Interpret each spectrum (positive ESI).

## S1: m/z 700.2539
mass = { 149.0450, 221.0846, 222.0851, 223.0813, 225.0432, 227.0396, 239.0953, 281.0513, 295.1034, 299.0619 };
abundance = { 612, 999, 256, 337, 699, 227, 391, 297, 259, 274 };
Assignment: Unknown. Retention time: 63.7 min.

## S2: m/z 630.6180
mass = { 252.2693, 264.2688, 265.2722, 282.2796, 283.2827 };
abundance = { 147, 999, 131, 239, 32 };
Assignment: Lipid: Cer 18:1;O2/24:1 (C42H81NO3, [M+H-H2O]+). Retention time: 63.7 min.
Annotated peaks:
m/z 252.2693 C17H34N+
m/z 264.2688 C18H34N+
m/z 282.2796 C18H36NO+

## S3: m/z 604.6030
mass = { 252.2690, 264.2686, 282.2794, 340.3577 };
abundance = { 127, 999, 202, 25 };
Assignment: Cer 18:1;O2/22:0, C40H79NO3, [M+H-H2O]+; ceramide by its class-specific fragments. Retention time: 63.8 min.
Annotated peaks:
m/z 252.2690 C17H34N+
m/z 264.2686 C18H34N+
m/z 282.2794 C18H36NO+

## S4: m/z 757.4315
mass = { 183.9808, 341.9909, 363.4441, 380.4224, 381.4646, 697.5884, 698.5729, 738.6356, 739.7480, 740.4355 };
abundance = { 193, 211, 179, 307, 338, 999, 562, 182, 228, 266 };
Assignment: Unassigned. Retention time: 64.3 min.

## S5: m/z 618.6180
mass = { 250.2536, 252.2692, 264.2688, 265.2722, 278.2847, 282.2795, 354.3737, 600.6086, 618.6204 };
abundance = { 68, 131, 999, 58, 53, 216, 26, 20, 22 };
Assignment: Level 3: Cer 18:1;O2/23:0 | C41H81NO3 | [M+H-H2O]+. Double-bond positions are not determined. Retention time: 64.8 min.
Annotated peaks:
m/z 250.2536 C17H32N+
m/z 252.2692 C17H34N+
m/z 264.2688 C18H34N+
m/z 278.2847 C19H36N+
m/z 282.2795 C18H36NO+
m/z 618.6204 C41H80NO2+ (precursor)

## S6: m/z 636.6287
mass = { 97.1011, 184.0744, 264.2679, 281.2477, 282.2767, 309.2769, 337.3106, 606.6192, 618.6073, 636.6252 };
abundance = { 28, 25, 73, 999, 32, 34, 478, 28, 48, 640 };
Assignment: The ion is C41H82NO3+. (p = 0.94). Retention time: 64.8 min.
Annotated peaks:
m/z 264.2679 C18H34N+
m/z 281.2477 C18H33O2+
m/z 337.3106 C22H41O2+
m/z 636.6252 C41H82NO3+ (precursor)

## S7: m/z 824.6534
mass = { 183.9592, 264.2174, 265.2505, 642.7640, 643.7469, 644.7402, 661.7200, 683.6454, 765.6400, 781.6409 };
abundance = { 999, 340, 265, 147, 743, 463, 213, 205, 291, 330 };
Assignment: No annotation. Retention time: 65.4 min.

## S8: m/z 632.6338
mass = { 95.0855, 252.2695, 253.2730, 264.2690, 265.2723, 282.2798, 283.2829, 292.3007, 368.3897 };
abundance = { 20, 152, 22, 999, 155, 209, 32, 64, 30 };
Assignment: The ion is C42H82NO2+. (p = 1.00). Retention time: 65.5 min.
Annotated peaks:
m/z 252.2695 C17H34N+
m/z 264.2690 C18H34N+
m/z 282.2798 C18H36NO+
m/z 292.3007 C20H38N+

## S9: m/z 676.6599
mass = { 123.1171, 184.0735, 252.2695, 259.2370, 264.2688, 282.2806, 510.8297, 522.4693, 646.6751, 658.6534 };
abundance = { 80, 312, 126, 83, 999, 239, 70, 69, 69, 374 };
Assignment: Head-group and chain ions give ceramide: Cer 18:1;O2/26:1, C44H85NO3, [M+H]+. Double-bond positions are not determined. Retention time: 65.6 min.
Annotated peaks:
m/z 123.1171 C9H15+
m/z 252.2695 C17H34N+
m/z 264.2688 C18H34N+

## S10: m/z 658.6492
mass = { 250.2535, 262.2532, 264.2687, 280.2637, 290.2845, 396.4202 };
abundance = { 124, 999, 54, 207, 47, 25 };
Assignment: The ion is C44H84NO2+. (p = 0.99). Retention time: 66.1 min.
Annotated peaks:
m/z 250.2535 C17H32N+
m/z 262.2532 C18H32N+
m/z 264.2687 C18H34N+
m/z 280.2637 C18H34NO+
m/z 290.2845 C20H36N+

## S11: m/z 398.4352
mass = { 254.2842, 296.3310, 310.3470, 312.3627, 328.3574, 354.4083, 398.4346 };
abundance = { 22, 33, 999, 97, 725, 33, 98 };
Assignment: The ion is C26H56NO+. (p = 0.99). Retention time: 66.4 min.
Annotated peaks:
m/z 310.3470 C21H44N+ (C5H12O lost)
m/z 312.3627 C21H46N+ (C5H10O lost)
m/z 328.3574 C21H46NO+ (C5H10 lost)
m/z 398.4346 C26H56NO+ (precursor)

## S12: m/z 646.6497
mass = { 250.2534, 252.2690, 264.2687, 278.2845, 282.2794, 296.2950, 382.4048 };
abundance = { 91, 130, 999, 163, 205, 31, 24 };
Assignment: Fragments are those of a ceramide. Mass fits Cer 18:1;O2/25:0, C43H85NO3, as [M+H-H2O]+. Double-bond positions are not determined. Retention time: 66.5 min.
Annotated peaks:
m/z 250.2534 C17H32N+
m/z 252.2690 C17H34N+
m/z 264.2687 C18H34N+
m/z 278.2845 C19H36N+
m/z 282.2794 C18H36NO+

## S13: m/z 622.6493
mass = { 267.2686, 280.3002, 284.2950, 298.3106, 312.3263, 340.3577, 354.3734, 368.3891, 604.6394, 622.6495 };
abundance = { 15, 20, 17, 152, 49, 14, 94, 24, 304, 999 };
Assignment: Ion C41H84NO2+, likely [M+H]+ of C41H83NO2; structure open. (p = 0.88). Retention time: 66.6 min.
Annotated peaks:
m/z 267.2686 C18H35O+
m/z 280.3002 C19H38N+
m/z 284.2950 C18H38NO+
m/z 298.3106 C19H40NO+
m/z 312.3263 C20H42NO+
m/z 340.3577 C22H46NO+
m/z 354.3734 C23H48NO+
m/z 368.3891 C24H50NO+
m/z 604.6394 C41H82NO+ (H2O lost)
m/z 622.6495 C41H84NO2+ (precursor)

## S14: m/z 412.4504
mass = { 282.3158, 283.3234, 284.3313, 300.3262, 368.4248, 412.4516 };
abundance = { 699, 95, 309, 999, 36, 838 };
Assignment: Ion C27H58NO+, likely [M]+ of C27H58NO; structure open. Likely class: Organonitrogen compounds. (p = 0.92). Retention time: 66.9 min.
Annotated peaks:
m/z 282.3158 C19H40N+
m/z 284.3313 C19H42N+
m/z 300.3262 C19H42NO+
m/z 412.4516 C27H58NO+ (precursor)

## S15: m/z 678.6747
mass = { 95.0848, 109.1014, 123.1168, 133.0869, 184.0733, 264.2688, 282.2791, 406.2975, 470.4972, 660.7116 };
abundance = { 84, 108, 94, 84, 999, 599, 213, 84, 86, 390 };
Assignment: Cer 18:1;O2/26:0, C44H87NO3, [M+H]+; ceramide by its class-specific fragments. Double-bond positions are not determined. Retention time: 67.1 min.
Annotated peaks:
m/z 95.0848 C7H11+
m/z 109.1014 C8H13+
m/z 123.1168 C9H15+
m/z 264.2688 C18H34N+
m/z 282.2791 C18H36NO+

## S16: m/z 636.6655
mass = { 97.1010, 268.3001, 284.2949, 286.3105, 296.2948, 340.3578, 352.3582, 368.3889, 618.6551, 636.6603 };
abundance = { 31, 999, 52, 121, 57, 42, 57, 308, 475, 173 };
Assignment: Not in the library, but it fragments like Cer 42:0;O2 offset by -15.9949 = -O. (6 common, 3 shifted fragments) So [M+H]+ of C42H85NO2. The link is tentative. Retention time: 67.2 min.
Annotated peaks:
m/z 97.1010 C7H13+
m/z 268.3001 C18H38N+
m/z 284.2949 C18H38NO+
m/z 286.3105 C18H40NO+
m/z 340.3578 C22H46NO+
m/z 368.3889 C24H50NO+
m/z 618.6551 C42H84NO+ (H2O lost)
m/z 636.6603 C42H86NO2+ (precursor)

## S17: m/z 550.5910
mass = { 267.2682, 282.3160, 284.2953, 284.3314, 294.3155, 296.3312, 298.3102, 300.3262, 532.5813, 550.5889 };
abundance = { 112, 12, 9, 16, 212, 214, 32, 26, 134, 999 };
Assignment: The ion is C37H76NO+. (p = 0.95). Retention time: 67.9 min.
Annotated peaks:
m/z 267.2682 C18H35O+
m/z 282.3160 C19H40N+
m/z 284.2953 C18H38NO+
m/z 284.3314 C19H42N+
m/z 294.3155 C20H40N+
m/z 296.3312 C20H42N+
m/z 298.3102 C19H40NO+
m/z 300.3262 C19H42NO+
m/z 532.5813 C37H74N+ (H2O lost)
m/z 550.5889 C37H76NO+ (precursor)

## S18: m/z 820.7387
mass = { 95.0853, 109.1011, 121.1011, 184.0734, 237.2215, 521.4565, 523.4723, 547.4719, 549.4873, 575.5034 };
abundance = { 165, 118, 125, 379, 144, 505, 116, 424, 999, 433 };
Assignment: triacylglycerol; TG 48:2; C51H94O6; [M+NH4]+. Retention time: 69.8 min.
Annotated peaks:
m/z 95.0853 C7H11+
m/z 109.1011 C8H13+
m/z 121.1011 C9H13+
m/z 237.2215 C16H29O+
m/z 521.4565 C33H61O4+
m/z 523.4723 C33H63O4+
m/z 547.4719 C35H63O4+
m/z 549.4873 C35H65O4+
m/z 575.5034 C37H67O4+

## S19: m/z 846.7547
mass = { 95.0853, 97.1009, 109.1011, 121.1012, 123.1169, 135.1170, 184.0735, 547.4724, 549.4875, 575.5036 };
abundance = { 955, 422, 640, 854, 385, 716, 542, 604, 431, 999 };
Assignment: Level 3: TG 50:3 | C53H96O6 | [M+NH4]+. Only the total of carbons and double bonds is known. Retention time: 69.9 min.
Annotated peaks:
m/z 95.0853 C7H11+
m/z 97.1009 C7H13+
m/z 109.1011 C8H13+
m/z 121.1012 C9H13+
m/z 123.1169 C9H15+
m/z 135.1170 C10H15+
m/z 547.4724 C35H63O4+
m/z 549.4875 C35H65O4+
m/z 575.5036 C37H67O4+

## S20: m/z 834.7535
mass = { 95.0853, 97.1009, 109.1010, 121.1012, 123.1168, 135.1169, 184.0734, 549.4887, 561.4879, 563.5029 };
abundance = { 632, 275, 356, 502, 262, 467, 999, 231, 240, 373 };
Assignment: Level 3: TG 49:2 | C52H96O6 | [M+NH4]+. Retention time: 70.4 min.
Annotated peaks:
m/z 95.0853 C7H11+
m/z 97.1009 C7H13+
m/z 109.1010 C8H13+
m/z 121.1012 C9H13+
m/z 123.1168 C9H15+
m/z 135.1169 C10H15+
m/z 549.4887 C35H65O4+
m/z 561.4879 C36H65O4+
m/z 563.5029 C36H67O4+

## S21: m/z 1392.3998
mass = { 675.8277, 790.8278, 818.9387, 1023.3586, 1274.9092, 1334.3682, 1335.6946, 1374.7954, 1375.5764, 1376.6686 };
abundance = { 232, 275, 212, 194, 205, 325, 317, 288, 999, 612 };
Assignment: No annotation. Retention time: 70.6 min.

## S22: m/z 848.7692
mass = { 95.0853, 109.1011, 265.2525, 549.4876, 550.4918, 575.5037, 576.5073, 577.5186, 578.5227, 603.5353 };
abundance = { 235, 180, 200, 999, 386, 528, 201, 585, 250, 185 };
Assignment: Lipid: TG 50:2 (C53H98O6, [M+NH4]+). Retention time: 70.6 min.
Annotated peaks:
m/z 95.0853 C7H11+
m/z 109.1011 C8H13+
m/z 265.2525 C18H33O+
m/z 549.4876 C35H65O4+
m/z 575.5037 C37H67O4+
m/z 577.5186 C37H69O4+
m/z 603.5353 C39H71O4+

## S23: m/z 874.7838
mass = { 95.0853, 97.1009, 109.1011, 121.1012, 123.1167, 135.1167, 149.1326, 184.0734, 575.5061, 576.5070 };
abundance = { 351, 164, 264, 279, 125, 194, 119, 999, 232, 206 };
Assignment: [M+NH4]+ of TG 52:3, C55H100O6 (rule-based lipid annotation). Only the total of carbons and double bonds is known. Retention time: 70.7 min.
Annotated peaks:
m/z 95.0853 C7H11+
m/z 97.1009 C7H13+
m/z 109.1011 C8H13+
m/z 121.1012 C9H13+
m/z 123.1167 C9H15+
m/z 135.1167 C10H15+
m/z 149.1326 C11H17+

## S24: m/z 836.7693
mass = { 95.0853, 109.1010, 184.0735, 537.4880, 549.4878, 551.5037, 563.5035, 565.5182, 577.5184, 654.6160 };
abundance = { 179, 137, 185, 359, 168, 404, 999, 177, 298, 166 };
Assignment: triacylglycerol; TG 49:1; C52H98O6; [M+NH4]+. Only the total of carbons and double bonds is known. Retention time: 71.0 min.
Annotated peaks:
m/z 95.0853 C7H11+
m/z 109.1010 C8H13+
m/z 537.4880 C34H65O4+
m/z 549.4878 C35H65O4+
m/z 551.5037 C35H67O4+
m/z 563.5035 C36H67O4+
m/z 565.5182 C36H69O4+
m/z 577.5184 C37H69O4+

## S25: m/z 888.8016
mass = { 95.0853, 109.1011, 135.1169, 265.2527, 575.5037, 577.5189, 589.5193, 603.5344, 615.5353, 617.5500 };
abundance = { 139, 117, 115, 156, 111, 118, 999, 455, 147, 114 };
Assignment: triacylglycerol; TG 53:3; C56H102O6; [M+NH4]+. Sum composition; the individual chains are not resolved. Retention time: 71.1 min.
Annotated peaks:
m/z 95.0853 C7H11+
m/z 109.1011 C8H13+
m/z 135.1169 C10H15+
m/z 265.2527 C18H33O+
m/z 575.5037 C37H67O4+
m/z 577.5189 C37H69O4+
m/z 589.5193 C38H69O4+
m/z 603.5344 C39H71O4+
m/z 615.5353 C40H71O4+
m/z 617.5500 C40H73O4+

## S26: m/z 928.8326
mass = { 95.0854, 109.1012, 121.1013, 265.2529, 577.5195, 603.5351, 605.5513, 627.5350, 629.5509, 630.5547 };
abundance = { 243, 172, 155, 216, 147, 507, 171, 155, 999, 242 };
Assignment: Level 3: TG 56:4 | C59H106O6 | [M+NH4]+. Only the total of carbons and double bonds is known. Retention time: 71.6 min.
Annotated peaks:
m/z 95.0854 C7H11+
m/z 109.1012 C8H13+
m/z 121.1013 C9H13+
m/z 265.2529 C18H33O+
m/z 577.5195 C37H69O4+
m/z 603.5351 C39H71O4+
m/z 605.5513 C39H73O4+
m/z 627.5350 C41H71O4+
m/z 629.5509 C41H73O4+

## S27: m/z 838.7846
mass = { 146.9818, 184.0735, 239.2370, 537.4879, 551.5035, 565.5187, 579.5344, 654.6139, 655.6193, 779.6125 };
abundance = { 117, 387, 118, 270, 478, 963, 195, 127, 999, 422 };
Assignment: [M+NH4]+ of TG 49:0, C52H100O6 (rule-based lipid annotation). Only the total of carbons and double bonds is known. Retention time: 71.8 min.
Annotated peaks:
m/z 239.2370 C16H31O+
m/z 537.4879 C34H65O4+
m/z 551.5035 C35H67O4+
m/z 565.5187 C36H69O4+
m/z 579.5344 C37H71O4+

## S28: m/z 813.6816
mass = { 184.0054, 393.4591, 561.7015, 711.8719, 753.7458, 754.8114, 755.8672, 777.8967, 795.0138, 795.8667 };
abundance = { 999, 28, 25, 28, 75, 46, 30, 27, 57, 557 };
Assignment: No confident match or formula. Retention time: 72.0 min.

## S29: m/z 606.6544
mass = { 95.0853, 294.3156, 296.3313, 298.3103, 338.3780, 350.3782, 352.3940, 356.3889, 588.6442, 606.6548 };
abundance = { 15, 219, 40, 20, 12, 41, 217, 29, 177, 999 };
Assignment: Ion formula probably C41H84NO+. (p = 0.61). Retention time: 72.2 min.
Chance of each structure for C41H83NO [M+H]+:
CCCCCCCCC=CCCCCCCCC[N+](C)([O-])CCCCCCCCCCCCCCCCCCCCCC (in silico), p=0.19
none of these, p=0.81
Annotated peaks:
m/z 95.0853 C7H11+
m/z 294.3156 C20H40N+
m/z 296.3313 C20H42N+
m/z 298.3103 C19H40NO+
m/z 338.3780 C23H48N+
m/z 350.3782 C24H48N+
m/z 352.3940 C24H50N+
m/z 356.3889 C23H50NO+
m/z 588.6442 C41H82N+ (H2O lost)
m/z 606.6548 C41H84NO+ (precursor)

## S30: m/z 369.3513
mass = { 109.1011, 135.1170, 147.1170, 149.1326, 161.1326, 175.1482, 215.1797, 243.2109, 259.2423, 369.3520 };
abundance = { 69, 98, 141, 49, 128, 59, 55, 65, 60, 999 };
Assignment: The ion is C27H45+. Likely class: Steroids and steroid derivatives. (p = 1.00). Retention time: 72.4 min.
Annotated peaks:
m/z 109.1011 C8H13+
m/z 135.1170 C10H15+
m/z 147.1170 C11H15+
m/z 149.1326 C11H17+
m/z 161.1326 C12H17+
m/z 175.1482 C13H19+
m/z 215.1797 C16H23+
m/z 243.2109 C18H27+
m/z 259.2423 C19H31+
m/z 369.3520 C27H45+ (precursor)

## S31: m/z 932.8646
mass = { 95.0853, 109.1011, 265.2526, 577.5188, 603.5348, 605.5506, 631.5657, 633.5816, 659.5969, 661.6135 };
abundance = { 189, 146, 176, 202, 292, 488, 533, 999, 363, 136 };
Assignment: Level 3: TG 56:2 | C59H110O6 | [M+NH4]+. Sum composition; the individual chains are not resolved. Retention time: 72.8 min.
Annotated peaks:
m/z 95.0853 C7H11+
m/z 109.1011 C8H13+
m/z 265.2526 C18H33O+
m/z 577.5188 C37H69O4+
m/z 603.5348 C39H71O4+
m/z 605.5506 C39H73O4+
m/z 631.5657 C41H75O4+
m/z 633.5816 C41H77O4+
m/z 659.5969 C43H79O4+
m/z 661.6135 C43H81O4+

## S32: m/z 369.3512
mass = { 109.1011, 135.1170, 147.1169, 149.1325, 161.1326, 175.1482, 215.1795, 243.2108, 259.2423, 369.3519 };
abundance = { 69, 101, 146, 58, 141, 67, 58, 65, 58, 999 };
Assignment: The ion is C27H45+. (p = 1.00). Retention time: 73.4 min.
Annotated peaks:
m/z 109.1011 C8H13+
m/z 135.1170 C10H15+
m/z 147.1169 C11H15+
m/z 149.1325 C11H17+
m/z 161.1326 C12H17+
m/z 175.1482 C13H19+
m/z 215.1795 C16H23+
m/z 243.2108 C18H27+
m/z 259.2423 C19H31+
m/z 369.3519 C27H45+ (precursor)

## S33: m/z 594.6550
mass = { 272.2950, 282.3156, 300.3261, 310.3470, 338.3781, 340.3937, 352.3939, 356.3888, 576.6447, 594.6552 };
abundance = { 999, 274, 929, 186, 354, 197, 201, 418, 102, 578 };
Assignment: The ion is C40H84NO+. (p = 0.97). Retention time: 73.5 min.
Annotated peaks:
m/z 272.2950 C17H38NO+
m/z 282.3156 C19H40N+
m/z 300.3261 C19H42NO+
m/z 310.3470 C21H44N+
m/z 338.3781 C23H48N+
m/z 340.3937 C23H50N+
m/z 352.3939 C24H50N+
m/z 356.3888 C23H50NO+
m/z 576.6447 C40H82N+ (H2O lost)
m/z 594.6552 C40H84NO+ (precursor)

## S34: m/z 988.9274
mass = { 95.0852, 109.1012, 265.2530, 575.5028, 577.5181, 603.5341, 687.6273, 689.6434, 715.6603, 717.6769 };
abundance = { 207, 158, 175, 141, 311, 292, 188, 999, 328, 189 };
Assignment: [M+NH4]+ of TG 60:2, C63H118O6 (rule-based lipid annotation). Sum composition; the individual chains are not resolved. Retention time: 73.9 min.
Annotated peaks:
m/z 95.0852 C7H11+
m/z 109.1012 C8H13+
m/z 265.2530 C18H33O+
m/z 575.5028 C37H67O4+
m/z 577.5181 C37H69O4+
m/z 603.5341 C39H71O4+
m/z 687.6273 C45H83O4+
m/z 689.6434 C45H85O4+
m/z 715.6603 C47H87O4+
m/z 717.6769 C47H89O4+

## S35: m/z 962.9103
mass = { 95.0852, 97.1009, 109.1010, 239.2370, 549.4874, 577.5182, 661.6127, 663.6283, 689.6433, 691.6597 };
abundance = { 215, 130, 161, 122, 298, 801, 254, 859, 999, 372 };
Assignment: Lipid: TG 58:1 (C61H116O6, [M+NH4]+). Only the total of carbons and double bonds is known. Retention time: 73.9 min.
Annotated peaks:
m/z 95.0852 C7H11+
m/z 97.1009 C7H13+
m/z 109.1010 C8H13+
m/z 239.2370 C16H31O+
m/z 549.4874 C35H65O4+
m/z 577.5182 C37H69O4+
m/z 661.6127 C43H81O4+
m/z 663.6283 C43H83O4+
m/z 689.6433 C45H85O4+
m/z 691.6597 C45H87O4+

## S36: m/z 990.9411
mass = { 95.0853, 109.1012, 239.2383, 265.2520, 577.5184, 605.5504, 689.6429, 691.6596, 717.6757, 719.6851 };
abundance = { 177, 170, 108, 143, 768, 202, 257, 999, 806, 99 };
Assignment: triacylglycerol; TG 60:1; C63H120O6; [M+NH4]+. Retention time: 74.5 min.
Annotated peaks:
m/z 95.0853 C7H11+
m/z 109.1012 C8H13+
m/z 265.2520 C18H33O+
m/z 577.5184 C37H69O4+
m/z 605.5504 C39H73O4+
m/z 689.6429 C45H85O4+
m/z 691.6596 C45H87O4+
m/z 717.6757 C47H89O4+

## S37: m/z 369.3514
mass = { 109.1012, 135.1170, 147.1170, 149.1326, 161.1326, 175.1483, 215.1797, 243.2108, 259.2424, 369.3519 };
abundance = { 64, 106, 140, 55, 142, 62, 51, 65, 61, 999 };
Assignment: The ion is C27H45+. Likely class: Steroids and steroid derivatives. (p = 1.00). Retention time: 74.5 min.
Annotated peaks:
m/z 109.1012 C8H13+
m/z 135.1170 C10H15+
m/z 147.1170 C11H15+
m/z 149.1326 C11H17+
m/z 161.1326 C12H17+
m/z 175.1483 C13H19+
m/z 215.1797 C16H23+
m/z 243.2108 C18H27+
m/z 259.2424 C19H31+
m/z 369.3519 C27H45+ (precursor)

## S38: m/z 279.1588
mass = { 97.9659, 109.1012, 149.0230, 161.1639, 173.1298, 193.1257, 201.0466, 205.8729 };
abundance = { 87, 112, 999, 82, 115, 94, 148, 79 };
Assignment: Ion C16H23O4+, likely [M+H]+ of C16H22O4; structure open. (p = 0.96). Retention time: 74.9 min.
Chance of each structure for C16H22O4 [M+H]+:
Dibutyl phthalate, CCCCOC(=O)c1ccccc1C(=O)OCCCC, p=0.35
Diisobutyl phthalate, CC(C)COC(=O)c1ccccc1C(=O)OCC(C)C, p=0.05
Octyl hydrogen phthalate, CCCCCCCCOC(=O)c1ccccc1C(=O)O, p=0.05
none of these, p=0.55
Annotated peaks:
m/z 109.1012 C8H13+
m/z 149.0230 C8H5O3+

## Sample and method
Species: Homo sapiens
MS platform: LTQ Orbitrap Velos
Run details: treatment: icMERS-CoV infection; material: primary lung fibroblasts; method: lipidomics LC-MS/MS, positive mode, HSS T3, LTQ Orbitrap Velos; time: 36 h
Dataset: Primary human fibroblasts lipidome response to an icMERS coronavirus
